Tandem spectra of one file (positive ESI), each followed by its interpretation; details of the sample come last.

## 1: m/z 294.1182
top (over 50%): 138.0549 [C7H8NO2+] | high (20 to 50%): 132.1027 [C6H14NO2+] 144.0651 [C6H10NO3+] | mid (5 to 20%): 86.0970 [C5H12N+] 96.0452 [C5H6NO+] 98.0595 [C5H8NO+] 126.0546 [C6H8NO2+] 139.0586 230.1388 | low (up to 5%): 84.0455 97.0299 108.0457 109.0292 127.0444 127.0549 145.0709 146.0570 161.0678 164.1073 212.1270 231.1411 258.1351
ID: C11H20NO8+; most likely C11H19NO8 as [M+H]+. No structure assigned. Class: Organooxygen compounds. Confidence 0.98. Eluted at 22 s.
Chance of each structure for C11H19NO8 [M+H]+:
  N-Acetylmuramic Acid, CC(=O)NC1C(O)OC(CO)C(O)C1OC(C)C(=O)O 49%
  not listed 51%

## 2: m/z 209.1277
top (over 50%): 149.1074 [C9H13N2+ (C2H4O2 lost)] | mid (5 to 20%): 137.0458 150.1104 191.1180 [C11H15N2O+ (H2O lost)] 209.1282 [C11H17N2O2+ (precursor)] | low (up to 5%): 163.1238 192.1228
ID: Composition C11H17N2O2+; not identified further. Confidence 0.99. Eluted at 35 s.

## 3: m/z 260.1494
top (over 50%): 140.0709 [C7H10NO2+] 214.1445 [C11H20NO3+ (CH2O2 lost)] | high (20 to 50%): 94.0665 122.0581 | mid (5 to 20%): 80.0504 [C5H6N+] 86.0975 95.0527 95.0718 96.0831 108.0859 110.0627 111.0532 112.0741 118.0660 [C8H8N+] 128.0718 129.0704 [C10H9+] 130.0666 132.0732 138.0797 154.0834 156.0837 170.0588 187.0841 194.0987 196.1330 [C11H18NO2+ (CH2O2 + H2O lost)] 197.1377 208.1139 215.1470
ID: C12H22NO5+; most likely C12H21NO5 as [M+H]+. No structure assigned. Class: Carboxylic acids and derivatives. Confidence 0.90. Eluted at 38 s.

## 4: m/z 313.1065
top (over 50%): 225.0905 [C15H13O2+ (C3H4O3 lost)] 249.0903 [C17H13O2+ (CH2O2 + H2O lost)] 267.1010 [C17H15O3+ (CH2O2 lost)] | high (20 to 50%): 207.0821 221.0956 [C16H13O+ (C2H4O4 lost)] 277.0862 [C18H13O3+ (2 H2O lost)] 295.0961 [C18H15O4+ (H2O lost)] | mid (5 to 20%): 107.0500 [C7H7O+] 119.0474 145.0651 [C10H9O+] 173.0588 [C11H9O2+] 178.0778 [C14H10+•] 179.0858 [C14H11+] 183.1031 197.0974 210.0668 [C14H10O2+•] 222.1008 226.0941 231.0796 [C17H11O+ (CH6O4 lost)] 239.1044 250.0947 259.0754 [C18H11O2+ (3 H2O lost)] 268.1046 278.0879 296.1027 | low (up to 5%): 219.0795 224.0835 253.0857 [C16H13O3+ (C2H4O2 lost)]
ID: Composition C18H17O5+; not identified further. Confidence 1.00. Eluted at 219 s.

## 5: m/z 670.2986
top (over 50%): 349.1371 638.2736 [C35H37FN7O2S+ (CH4O lost)] 639.2767 [C35H38FN7O2S+•] | high (20 to 50%): 303.1359 305.1514 331.1398 [C17H20FN4S+] 350.1409 592.2650 622.0367 637.2630 [C35H36FN7O2S+•] 640.2771 670.3030 [C36H41FN7O3S+ (precursor)] | mid (5 to 20%): 120.0822 [C5H11FNO+] 136.0741 171.1485 [C9H19N2O+] 186.0827 187.0657 197.1185 201.1046 201.1236 [C9H17N2O3+] 204.1041 254.1371 347.2062 [C18H32FO3S+] 348.1369 524.2717 593.2729 594.2862 [C35H37FN5O3+ (CH4N2S lost)] 620.2606 [C35H35FN7OS+ (CH6O2 lost)]
ID: Formula C36H40FN7O3S ([M+H]+), rings plus double bonds: 20. No structure assigned. Eluted at 262 s.

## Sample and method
Sample origin: Mus musculus
Acquired on: impact
Sample: extract: methanol-water (1:1); method: C18 RP-UHPLC, Bruker Maxis Impact, positive ESI; material: caecum tissue; health: healthy
Dataset: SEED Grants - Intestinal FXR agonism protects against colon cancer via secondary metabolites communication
